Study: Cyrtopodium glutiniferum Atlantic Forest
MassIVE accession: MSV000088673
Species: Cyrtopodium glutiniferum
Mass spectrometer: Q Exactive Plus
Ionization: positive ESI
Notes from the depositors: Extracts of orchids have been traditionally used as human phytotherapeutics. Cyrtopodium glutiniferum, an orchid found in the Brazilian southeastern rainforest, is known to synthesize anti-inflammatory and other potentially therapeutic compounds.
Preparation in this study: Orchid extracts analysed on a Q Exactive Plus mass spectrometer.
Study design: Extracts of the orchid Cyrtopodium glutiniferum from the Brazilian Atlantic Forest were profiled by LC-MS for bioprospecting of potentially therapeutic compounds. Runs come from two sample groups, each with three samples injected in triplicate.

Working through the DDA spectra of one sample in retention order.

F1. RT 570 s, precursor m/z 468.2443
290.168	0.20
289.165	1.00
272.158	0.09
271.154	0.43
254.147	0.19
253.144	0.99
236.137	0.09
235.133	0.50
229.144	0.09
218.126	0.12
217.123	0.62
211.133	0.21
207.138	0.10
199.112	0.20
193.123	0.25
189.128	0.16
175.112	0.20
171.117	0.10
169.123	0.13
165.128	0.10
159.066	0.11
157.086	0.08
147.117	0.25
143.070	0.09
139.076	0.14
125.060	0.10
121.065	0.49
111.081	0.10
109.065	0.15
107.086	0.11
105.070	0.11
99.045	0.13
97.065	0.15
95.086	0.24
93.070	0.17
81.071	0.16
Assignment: C20H38NO11+; most likely C20H34O11 as [M+NH4]+. No structure assigned. Estimated probability 0.98.
Annotated peaks: m/z 81.071 C6H9+ | m/z 93.070 C7H9+ | m/z 95.086 C7H11+ | m/z 97.065 C6H9O+ | m/z 99.045 C5H7O2+ | m/z 105.070 C8H9+ | m/z 107.086 C8H11+ | m/z 109.065 C7H9O+ | m/z 111.081 C7H11O+ | m/z 121.065 C8H9O+ | m/z 125.060 C7H9O2+ | m/z 139.076 C8H11O2+ | m/z 143.070 C7H11O3+ | m/z 147.117 C11H15+ | m/z 157.086 C8H13O3+ | m/z 159.066 C7H11O4+ | m/z 165.128 C11H17O+ | m/z 169.123 C10H17O2+ | m/z 171.117 C13H15+ | m/z 175.112 C12H15O+ | m/z 189.128 C13H17O+ | m/z 193.123 C12H17O2+ | m/z 199.112 C14H15O+ | m/z 207.138 C13H19O2+ | m/z 211.133 C12H19O3+ | m/z 217.123 C14H17O2+ | m/z 229.144 C12H21O4+ | m/z 235.133 C14H19O3+ | m/z 253.144 C14H21O4+ | m/z 271.154 C14H23O5+ (C6H15NO6 lost) | m/z 289.165 C14H25O6+ (C6H13NO5 lost)

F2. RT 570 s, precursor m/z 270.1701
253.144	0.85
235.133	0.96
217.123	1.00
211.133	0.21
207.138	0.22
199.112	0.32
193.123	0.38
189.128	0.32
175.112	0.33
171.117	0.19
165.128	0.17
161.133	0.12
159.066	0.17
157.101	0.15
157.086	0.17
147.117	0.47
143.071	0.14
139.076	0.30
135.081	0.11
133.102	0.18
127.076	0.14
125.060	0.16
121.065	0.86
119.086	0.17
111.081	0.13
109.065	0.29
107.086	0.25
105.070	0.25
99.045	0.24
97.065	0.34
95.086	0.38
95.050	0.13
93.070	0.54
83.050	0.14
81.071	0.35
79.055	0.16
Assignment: The ion is C14H24NO4+. Estimated probability 0.99.
Annotated peaks: m/z 79.055 C6H7+ (C8H17NO4 lost) | m/z 81.071 C6H9+ (C8H15NO4 lost) | m/z 83.050 C5H7O+ (C9H17NO3 lost) | m/z 93.070 C7H9+ (C7H15NO4 lost) | m/z 95.050 C6H7O+ (C8H17NO3 lost) | m/z 95.086 C7H11+ (C7H13NO4 lost) | m/z 97.065 C6H9O+ (C8H15NO3 lost) | m/z 99.045 C5H7O2+ (C9H17NO2 lost) | m/z 105.070 C8H9+ (C6H15NO4 lost) | m/z 107.086 C8H11+ (C6H13NO4 lost) | m/z 109.065 C7H9O+ (C7H15NO3 lost) | m/z 111.081 C7H11O+ (C7H13NO3 lost) | m/z 119.086 C9H11+ (C5H13NO4 lost) | m/z 121.065 C8H9O+ (C6H15NO3 lost) | m/z 125.060 C7H9O2+ (C7H15NO2 lost) | m/z 127.076 C7H11O2+ (C7H13NO2 lost) | m/z 133.102 C10H13+ (C4H11NO4 lost) | m/z 135.081 C9H11O+ (C5H13NO3 lost) | m/z 139.076 C8H11O2+ (C6H13NO2 lost) | m/z 143.071 C7H11O3+ (C7H13NO lost) | m/z 147.117 C11H15+ (C3H9NO4 lost) | m/z 157.086 C8H13O3+ (C6H11NO lost) | m/z 157.101 C12H13+ (C2H11NO4 lost) | m/z 159.066 C7H11O4+ (C7H13N lost) | m/z 161.133 C12H17+ (C2H7NO4 lost) | m/z 165.128 C11H17O+ (C3H7NO3 lost) | m/z 171.117 C13H15+ (CH9NO4 lost) | m/z 175.112 C12H15O+ (C2H9NO3 lost) | m/z 189.128 C13H17O+ (CH7NO3 lost) | m/z 193.123 C12H17O2+ (C2H7NO2 lost) | m/z 199.112 C14H15O+ (H9NO3 lost) | m/z 207.138 C13H19O2+ (CH5NO2 lost) | m/z 211.133 C12H19O3+ (C2H5NO lost) | m/z 217.123 C14H17O2+ (2 H2O + NH3 lost) | m/z 235.133 C14H19O3+ (H2O + NH3 lost) | m/z 253.144 C14H21O4+ (NH3 lost)

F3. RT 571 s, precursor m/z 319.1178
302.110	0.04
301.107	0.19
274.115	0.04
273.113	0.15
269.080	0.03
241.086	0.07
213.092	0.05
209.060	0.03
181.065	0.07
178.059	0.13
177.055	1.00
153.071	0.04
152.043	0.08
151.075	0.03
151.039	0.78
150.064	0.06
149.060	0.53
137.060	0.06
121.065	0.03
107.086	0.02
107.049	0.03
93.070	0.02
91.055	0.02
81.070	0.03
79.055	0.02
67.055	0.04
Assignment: C17H19O6+; most likely C17H18O6 as [M+H]+. No structure assigned. Estimated probability 0.99.
Structure candidates for C17H18O6 [M+H]+, most likely first: COc1cc(C(=O)C(CO)c2ccc(O)c(OC)c2)ccc1O, p=11% | Erone, COc1cc(C(=O)C(CO)Oc2ccccc2OC)ccc1O, p=11% | COc1ccc(C(=O)C(O)Cc2ccc(O)c(OC)c2)c(O)c1, p=4% | none of these, p=74%
Annotated peaks: m/z 137.060 C8H9O2+ (C9H10O4 lost) | m/z 149.060 C9H9O2+ (C8H10O4 lost) | m/z 151.039 C8H7O3+ (C9H12O3 lost) | m/z 177.055 C10H9O3+ (C7H10O3 lost) | m/z 181.065 C13H9O+ (C4H10O5 lost) | m/z 213.092 C14H13O2+ (C3H6O4 lost) | m/z 273.113 C16H17O4+ (CH2O2 lost) | m/z 301.107 C17H17O5+ (H2O lost)

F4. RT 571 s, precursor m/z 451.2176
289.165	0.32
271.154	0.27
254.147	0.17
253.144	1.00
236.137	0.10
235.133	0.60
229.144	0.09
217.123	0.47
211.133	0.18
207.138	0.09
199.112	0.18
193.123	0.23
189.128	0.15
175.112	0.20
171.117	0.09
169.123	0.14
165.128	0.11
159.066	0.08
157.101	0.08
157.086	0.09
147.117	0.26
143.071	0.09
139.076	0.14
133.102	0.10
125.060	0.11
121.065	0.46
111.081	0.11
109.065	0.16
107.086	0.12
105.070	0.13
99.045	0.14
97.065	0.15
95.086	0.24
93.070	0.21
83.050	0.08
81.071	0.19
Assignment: C20H35O11+; most likely C20H34O11 as [M+H]+. No structure assigned. Estimated probability 0.98.
Structure candidates for C20H34O11 [M+H]+, most likely first: CC(CC=CCC(C)C(CC(=O)O)OC1OC(CO)C(O)C(O)C1O)C(O)CC(=O)O, p=24% | none of these, p=76%
Annotated peaks: m/z 81.071 C6H9+ | m/z 83.050 C5H7O+ | m/z 93.070 C7H9+ | m/z 95.086 C7H11+ | m/z 97.065 C6H9O+ | m/z 99.045 C5H7O2+ | m/z 105.070 C8H9+ | m/z 107.086 C8H11+ | m/z 109.065 C7H9O+ | m/z 111.081 C7H11O+ | m/z 121.065 C8H9O+ | m/z 125.060 C7H9O2+ | m/z 133.102 C10H13+ | m/z 139.076 C8H11O2+ | m/z 143.071 C7H11O3+ | m/z 147.117 C11H15+ | m/z 157.086 C8H13O3+ | m/z 157.101 C12H13+ | m/z 159.066 C7H11O4+ | m/z 165.128 C11H17O+ | m/z 169.123 C10H17O2+ | m/z 171.117 C13H15+ | m/z 175.112 C12H15O+ | m/z 189.128 C13H17O+ | m/z 193.123 C12H17O2+ | m/z 199.112 C14H15O+ | m/z 207.138 C13H19O2+ | m/z 211.133 C12H19O3+ | m/z 217.123 C14H17O2+ | m/z 229.144 C12H21O4+ | m/z 235.133 C14H19O3+ | m/z 253.144 C14H21O4+ (C6H14O7 lost) | m/z 271.154 C14H23O5+ (C6H12O6 lost) | m/z 289.165 C14H25O6+ (C6H10O5 lost)

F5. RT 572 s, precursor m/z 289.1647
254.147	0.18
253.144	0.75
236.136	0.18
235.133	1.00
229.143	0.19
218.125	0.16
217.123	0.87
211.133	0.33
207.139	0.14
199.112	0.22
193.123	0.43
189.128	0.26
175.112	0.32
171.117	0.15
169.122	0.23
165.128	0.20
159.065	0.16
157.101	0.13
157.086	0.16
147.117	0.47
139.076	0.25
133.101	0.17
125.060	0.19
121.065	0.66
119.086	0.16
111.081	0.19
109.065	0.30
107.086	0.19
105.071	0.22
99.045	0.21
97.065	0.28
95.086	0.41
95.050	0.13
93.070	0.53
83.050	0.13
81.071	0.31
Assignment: The ion is C14H25O6+. Estimated probability 1.00. Co-elutes with F1, which gives this ion as a fragment: possibly formed in the source.
Annotated peaks: m/z 81.071 C6H9+ | m/z 83.050 C5H7O+ | m/z 93.070 C7H9+ (C7H16O6 lost) | m/z 95.050 C6H7O+ (C8H18O5 lost) | m/z 95.086 C7H11+ (C7H14O6 lost) | m/z 97.065 C6H9O+ (C8H16O5 lost) | m/z 99.045 C5H7O2+ (C9H18O4 lost) | m/z 105.071 C8H9+ (C6H16O6 lost) | m/z 107.086 C8H11+ (C6H14O6 lost) | m/z 109.065 C7H9O+ (C7H16O5 lost) | m/z 111.081 C7H11O+ (C7H14O5 lost) | m/z 119.086 C9H11+ (C5H14O6 lost) | m/z 121.065 C8H9O+ (C6H16O5 lost) | m/z 125.060 C7H9O2+ (C7H16O4 lost) | m/z 133.101 C10H13+ (C4H12O6 lost) | m/z 139.076 C8H11O2+ (C6H14O4 lost) | m/z 147.117 C11H15+ (C3H10O6 lost) | m/z 157.086 C8H13O3+ (C6H12O3 lost) | m/z 157.101 C12H13+ (C2H12O6 lost) | m/z 159.065 C7H11O4+ (C7H14O2 lost) | m/z 165.128 C11H17O+ (C3H8O5 lost) | m/z 169.122 C10H17O2+ (C4H8O4 lost) | m/z 171.117 C13H15+ (CH10O6 lost) | m/z 175.112 C12H15O+ (C2H10O5 lost) | m/z 189.128 C13H17O+ (CH8O5 lost) | m/z 193.123 C12H17O2+ (C2H8O4 lost) | m/z 199.112 C14H15O+ (H10O5 lost) | m/z 207.139 C13H19O2+ (CH6O4 lost) | m/z 211.133 C12H19O3+ (C2H6O3 lost) | m/z 217.123 C14H17O2+ (H8O4 lost) | m/z 229.143 C12H21O4+ (C2H4O2 lost) | m/z 235.133 C14H19O3+ (3 H2O lost) | m/z 253.144 C14H21O4+ (2 H2O lost)

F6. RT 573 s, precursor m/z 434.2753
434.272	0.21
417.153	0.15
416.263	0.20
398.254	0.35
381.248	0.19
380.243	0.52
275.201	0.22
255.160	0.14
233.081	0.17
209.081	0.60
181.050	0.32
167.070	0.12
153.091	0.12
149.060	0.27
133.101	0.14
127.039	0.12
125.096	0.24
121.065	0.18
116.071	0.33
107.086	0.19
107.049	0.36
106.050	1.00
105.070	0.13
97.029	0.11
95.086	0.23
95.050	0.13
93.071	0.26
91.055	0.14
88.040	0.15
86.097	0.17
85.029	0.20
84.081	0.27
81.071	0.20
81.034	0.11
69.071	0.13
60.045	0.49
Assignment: C21H40NO8+; most likely C21H39NO8 as [M+H]+. No structure assigned. Estimated probability 0.91.
Annotated peaks: m/z 60.045 C2H6NO+ | m/z 69.071 C5H9+ | m/z 81.034 C5H5O+ | m/z 81.071 C6H9+ | m/z 84.081 C5H10N+ | m/z 85.029 C4H5O2+ | m/z 86.097 C5H12N+ | m/z 88.040 C3H6NO2+ | m/z 91.055 C7H7+ | m/z 93.071 C7H9+ | m/z 95.050 C6H7O+ | m/z 95.086 C7H11+ | m/z 97.029 C5H5O2+ | m/z 105.070 C8H9+ | m/z 106.050 C3H8NO3+ | m/z 107.049 C7H7O+ | m/z 107.086 C8H11+ | m/z 116.071 C5H10NO2+ | m/z 121.065 C8H9O+ | m/z 125.096 C8H13O+ | m/z 127.039 C6H7O3+ | m/z 133.101 C10H13+ | m/z 149.060 C9H9O2+ | m/z 153.091 C9H13O2+ | m/z 167.070 C9H11O3+ | m/z 181.050 C9H9O4+ | m/z 209.081 C11H13O4+ | m/z 233.081 C13H13O4+ | m/z 255.160 C14H23O4+ (C7H17NO4 lost) | m/z 275.201 C18H27O2+ (C3H13NO6 lost) | m/z 434.272 C21H40NO8+ precursor

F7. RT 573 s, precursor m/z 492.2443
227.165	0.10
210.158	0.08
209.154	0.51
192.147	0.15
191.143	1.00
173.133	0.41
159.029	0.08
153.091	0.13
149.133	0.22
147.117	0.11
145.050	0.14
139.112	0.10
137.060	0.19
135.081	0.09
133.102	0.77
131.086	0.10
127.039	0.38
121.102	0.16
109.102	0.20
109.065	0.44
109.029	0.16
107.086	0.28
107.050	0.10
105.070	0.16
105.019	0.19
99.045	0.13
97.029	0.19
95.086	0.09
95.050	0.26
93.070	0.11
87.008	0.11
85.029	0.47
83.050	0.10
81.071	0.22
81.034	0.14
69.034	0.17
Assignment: C22H38NO11+; most likely C22H34O11 as [M+NH4]+. No structure assigned. Estimated probability 0.99.
Annotated peaks: m/z 69.034 C4H5O+ | m/z 81.034 C5H5O+ | m/z 81.071 C6H9+ | m/z 83.050 C5H7O+ | m/z 85.029 C4H5O2+ | m/z 87.008 C3H3O3+ | m/z 93.070 C7H9+ | m/z 95.050 C6H7O+ | m/z 95.086 C7H11+ | m/z 97.029 C5H5O2+ | m/z 99.045 C5H7O2+ | m/z 105.019 C3H5O4+ | m/z 105.070 C8H9+ | m/z 107.050 C7H7O+ | m/z 107.086 C8H11+ | m/z 109.029 C6H5O2+ | m/z 109.065 C7H9O+ | m/z 109.102 C8H13+ | m/z 121.102 C9H13+ | m/z 127.039 C6H7O3+ | m/z 131.086 C10H11+ | m/z 133.102 C10H13+ | m/z 135.081 C9H11O+ | m/z 137.060 C8H9O2+ | m/z 139.112 C9H15O+ | m/z 145.050 C6H9O4+ | m/z 147.117 C11H15+ | m/z 149.133 C11H17+ | m/z 153.091 C9H13O2+ | m/z 159.029 C6H7O5+ | m/z 173.133 C13H17+ | m/z 191.143 C13H19O+ | m/z 209.154 C13H21O2+ | m/z 227.165 C13H23O3+

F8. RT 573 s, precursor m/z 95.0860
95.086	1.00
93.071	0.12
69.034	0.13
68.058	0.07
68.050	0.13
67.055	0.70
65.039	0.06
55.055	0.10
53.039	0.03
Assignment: The ion is C7H11+. Estimated probability 1.00.
Annotated peaks: m/z 55.055 C4H7+ (C3H4 lost) | m/z 65.039 C5H5+ (C2H6 lost) | m/z 67.055 C5H7+ (C2H4 lost) | m/z 95.086 C7H11+ precursor

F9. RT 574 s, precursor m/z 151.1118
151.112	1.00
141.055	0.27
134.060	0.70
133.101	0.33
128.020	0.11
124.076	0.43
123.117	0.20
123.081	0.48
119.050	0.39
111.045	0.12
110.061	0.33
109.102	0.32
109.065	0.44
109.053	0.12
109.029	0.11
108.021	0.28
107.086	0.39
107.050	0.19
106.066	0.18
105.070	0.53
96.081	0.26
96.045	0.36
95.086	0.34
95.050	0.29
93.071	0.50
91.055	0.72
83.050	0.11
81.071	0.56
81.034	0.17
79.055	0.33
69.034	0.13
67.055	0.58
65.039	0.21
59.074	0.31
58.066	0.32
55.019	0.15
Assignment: The ion is C10H15O+. Estimated probability 0.99.
Annotated peaks: m/z 55.019 C3H3O+ (C7H12 lost) | m/z 65.039 C5H5+ (C5H10O lost) | m/z 67.055 C5H7+ (C5H8O lost) | m/z 69.034 C4H5O+ (C6H10 lost) | m/z 79.055 C6H7+ (C4H8O lost) | m/z 81.034 C5H5O+ (C5H10 lost) | m/z 81.071 C6H9+ (C4H6O lost) | m/z 83.050 C5H7O+ (C5H8 lost) | m/z 91.055 C7H7+ (C3H8O lost) | m/z 93.071 C7H9+ (C3H6O lost) | m/z 95.050 C6H7O+ (C4H8 lost) | m/z 95.086 C7H11+ (C3H4O lost) | m/z 105.070 C8H9+ (C2H6O lost) | m/z 107.050 C7H7O+ (C3H8 lost) | m/z 107.086 C8H11+ (C2H4O lost) | m/z 109.065 C7H9O+ (C3H6 lost) | m/z 109.102 C8H13+ (C2H2O lost) | m/z 123.081 C8H11O+ (C2H4 lost) | m/z 123.117 C9H15+ (CO lost) | m/z 133.101 C10H13+ (H2O lost) | m/z 151.112 C10H15O+ precursor

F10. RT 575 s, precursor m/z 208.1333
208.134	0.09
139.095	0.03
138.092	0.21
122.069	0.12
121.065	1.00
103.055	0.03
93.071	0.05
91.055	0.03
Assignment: The ion is C12H18NO2+. Estimated probability 1.00.
Annotated peaks: m/z 93.071 C7H9+ (C5H9NO2 lost) | m/z 121.065 C8H9O+ (C4H9NO lost) | m/z 138.092 C8H12NO+ (C4H6O lost) | m/z 208.134 C12H18NO2+ precursor

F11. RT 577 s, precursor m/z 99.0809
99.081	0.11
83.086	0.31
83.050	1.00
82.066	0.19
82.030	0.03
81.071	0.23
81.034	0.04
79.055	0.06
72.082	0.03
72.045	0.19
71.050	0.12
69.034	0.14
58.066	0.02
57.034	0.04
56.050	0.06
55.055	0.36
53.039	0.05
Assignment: C6H11O+; most likely C6H10O as [M+H]+. No structure assigned. Estimated probability 0.94.
Annotated peaks: m/z 53.039 C4H5+ (C2H6O lost) | m/z 55.055 C4H7+ (C2H4O lost) | m/z 57.034 C3H5O+ (C3H6 lost) | m/z 69.034 C4H5O+ (C2H6 lost) | m/z 71.050 C4H7O+ (C2H4 lost) | m/z 81.071 C6H9+ (H2O lost) | m/z 83.050 C5H7O+ (CH4 lost) | m/z 99.081 C6H11O+ precursor

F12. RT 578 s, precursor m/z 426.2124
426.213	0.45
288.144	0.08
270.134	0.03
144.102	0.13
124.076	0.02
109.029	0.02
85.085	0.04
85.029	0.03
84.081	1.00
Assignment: C21H32NO8+; most likely C21H31NO8 as [M+H]+. No structure assigned. Estimated probability 0.91.
Annotated peaks: m/z 84.081 C5H10N+ | m/z 144.102 C7H14NO2+ | m/z 426.213 C21H32NO8+ precursor

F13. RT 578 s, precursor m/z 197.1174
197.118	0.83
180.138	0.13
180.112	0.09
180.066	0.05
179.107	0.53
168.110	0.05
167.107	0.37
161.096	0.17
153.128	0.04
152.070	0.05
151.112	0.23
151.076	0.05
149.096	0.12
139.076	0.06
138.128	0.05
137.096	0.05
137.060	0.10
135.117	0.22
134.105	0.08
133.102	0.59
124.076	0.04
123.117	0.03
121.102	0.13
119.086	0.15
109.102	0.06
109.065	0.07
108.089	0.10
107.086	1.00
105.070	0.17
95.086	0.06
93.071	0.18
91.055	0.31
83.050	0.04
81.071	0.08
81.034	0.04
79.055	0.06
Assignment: Level 3: C11H16O3 | [M+H]+ | Loliolide or isomer | CC1(C)CC(O)CC2(C)OC(=O)C=C12.
Annotated peaks: m/z 79.055 C6H7+ (C5H10O3 lost) | m/z 81.071 C6H9+ (C5H8O3 lost) | m/z 83.050 C5H7O+ (C6H10O2 lost) | m/z 91.055 C7H7+ (C4H10O3 lost) | m/z 93.071 C7H9+ (C4H8O3 lost) | m/z 95.086 C7H11+ (C4H6O3 lost) | m/z 105.070 C8H9+ (C3H8O3 lost) | m/z 107.086 C8H11+ (C3H6O3 lost) | m/z 109.065 C7H9O+ (C4H8O2 lost) | m/z 109.102 C8H13+ (C3H4O3 lost) | m/z 119.086 C9H11+ (C2H6O3 lost) | m/z 123.117 C9H15+ (C2H2O3 lost) | m/z 133.102 C10H13+ (CH2O2 + H2O lost) | m/z 135.117 C10H15+ (CH2O3 lost) | m/z 137.060 C8H9O2+ (C3H8O lost) | m/z 137.096 C9H13O+ (C2H4O2 lost) | m/z 151.076 C9H11O2+ (C2H6O lost) | m/z 151.112 C10H15O+ (CH2O2 lost) | m/z 161.096 C11H13O+ (2 H2O lost) | m/z 179.107 C11H15O2+ (H2O lost) | m/z 197.118 C11H17O3+ precursor

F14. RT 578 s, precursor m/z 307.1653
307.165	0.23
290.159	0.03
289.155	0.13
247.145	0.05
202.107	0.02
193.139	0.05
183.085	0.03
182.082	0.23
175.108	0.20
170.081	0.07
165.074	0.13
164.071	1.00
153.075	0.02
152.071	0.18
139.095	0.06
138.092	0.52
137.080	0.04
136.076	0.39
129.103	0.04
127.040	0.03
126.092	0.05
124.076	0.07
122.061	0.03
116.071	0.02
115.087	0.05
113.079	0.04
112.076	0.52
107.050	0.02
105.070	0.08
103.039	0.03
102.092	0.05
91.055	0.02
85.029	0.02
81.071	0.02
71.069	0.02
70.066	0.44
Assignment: The ion is C16H23N2O4+. Estimated probability 0.97.
Annotated peaks: m/z 70.066 C4H8N+ | m/z 102.092 C5H12NO+ | m/z 105.070 C8H9+ | m/z 112.076 C6H10NO+ (C10H13NO3 lost) | m/z 115.087 C5H11N2O+ (C11H12O3 lost) | m/z 124.076 C7H10NO+ (C9H13NO3 lost) | m/z 126.092 C7H12NO+ (C9H11NO3 lost) | m/z 129.103 C6H13N2O+ (C10H10O3 lost) | m/z 136.076 C8H10NO+ (C8H13NO3 lost) | m/z 138.092 C8H12NO+ (C8H11NO3 lost) | m/z 152.071 C8H10NO2+ (C8H13NO2 lost) | m/z 164.071 C9H10NO2+ (C7H13NO2 lost) | m/z 170.081 C8H12NO3+ (C8H11NO lost) | m/z 175.108 C7H15N2O3+ (C9H8O lost) | m/z 182.082 C9H12NO3+ (C7H11NO lost) | m/z 247.145 C14H19N2O2+ (C2H4O2 lost) | m/z 307.165 C16H23N2O4+ precursor

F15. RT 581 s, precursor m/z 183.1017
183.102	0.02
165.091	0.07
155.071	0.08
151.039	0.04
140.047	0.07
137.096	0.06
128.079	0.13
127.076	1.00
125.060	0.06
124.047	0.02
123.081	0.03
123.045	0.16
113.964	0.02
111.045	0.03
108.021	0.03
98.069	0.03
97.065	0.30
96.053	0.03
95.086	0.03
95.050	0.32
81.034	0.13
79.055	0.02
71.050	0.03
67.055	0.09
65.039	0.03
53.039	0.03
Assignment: C10H15O3+; most likely C10H14O3 as [M+H]+. No structure assigned. Estimated probability 0.84.
Annotated peaks: m/z 67.055 C5H7+ (C5H8O3 lost) | m/z 81.034 C5H5O+ (C5H10O2 lost) | m/z 95.050 C6H7O+ (C4H8O2 lost) | m/z 97.065 C6H9O+ (C4H6O2 lost) | m/z 123.045 C7H7O2+ (C3H8O lost) | m/z 125.060 C7H9O2+ (C3H6O lost) | m/z 127.076 C7H11O2+ (C3H4O lost) | m/z 137.096 C9H13O+ (CH2O2 lost) | m/z 155.071 C8H11O3+ (C2H4 lost) | m/z 165.091 C10H13O2+ (H2O lost) | m/z 183.102 C10H15O3+ precursor

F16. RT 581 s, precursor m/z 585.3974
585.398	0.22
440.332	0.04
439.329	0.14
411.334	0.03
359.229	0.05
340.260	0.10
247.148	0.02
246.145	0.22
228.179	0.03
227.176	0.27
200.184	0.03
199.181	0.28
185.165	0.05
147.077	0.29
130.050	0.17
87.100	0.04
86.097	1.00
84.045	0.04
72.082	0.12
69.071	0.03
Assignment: C28H53N6O7+; most likely C28H52N6O7 as [M+H]+. No structure assigned. Estimated probability 1.00.
Annotated peaks: m/z 72.082 C4H10N+ | m/z 86.097 C5H12N+ | m/z 130.050 C5H8NO3+ | m/z 147.077 C5H11N2O3+ | m/z 185.165 C10H21N2O+ | m/z 199.181 C11H23N2O+ | m/z 227.176 C12H23N2O2+ | m/z 246.145 C10H20N3O4+ | m/z 359.229 C16H31N4O5+ | m/z 439.329 C23H43N4O4+ (C5H10N2O3 lost) | m/z 585.398 C28H53N6O7+ precursor

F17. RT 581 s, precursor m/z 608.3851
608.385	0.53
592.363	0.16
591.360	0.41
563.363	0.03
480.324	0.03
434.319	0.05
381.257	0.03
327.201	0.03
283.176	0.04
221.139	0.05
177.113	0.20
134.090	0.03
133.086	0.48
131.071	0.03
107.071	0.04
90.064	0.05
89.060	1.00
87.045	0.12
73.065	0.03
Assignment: Formula C26H54O14, ion [M+NH4]+. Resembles HO-PEG13-OH (OCCOCCOCCOCCOCCOCCOCCOCCOCCOCCOCCOCCOCCO) but not peak for peak; possibly an isomer.
Annotated peaks: m/z 73.065 C4H9O+ | m/z 87.045 C4H7O2+ | m/z 89.060 C4H9O2+ | m/z 133.086 C6H13O3+ | m/z 177.113 C8H17O4+ | m/z 221.139 C10H21O5+ | m/z 608.385 C26H58NO14+ precursor

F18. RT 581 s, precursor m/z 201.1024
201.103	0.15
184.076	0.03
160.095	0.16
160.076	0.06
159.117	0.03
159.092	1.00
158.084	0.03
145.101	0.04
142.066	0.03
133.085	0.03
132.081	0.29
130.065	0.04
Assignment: The ion is C12H13N2O+. Estimated probability 0.99.
Annotated peaks: m/z 132.081 C9H10N+ (C3H3NO lost) | m/z 159.092 C10H11N2+ (C2H2O lost) | m/z 160.076 C10H10NO+ (C2H3N lost) | m/z 201.103 C12H13N2O+ precursor
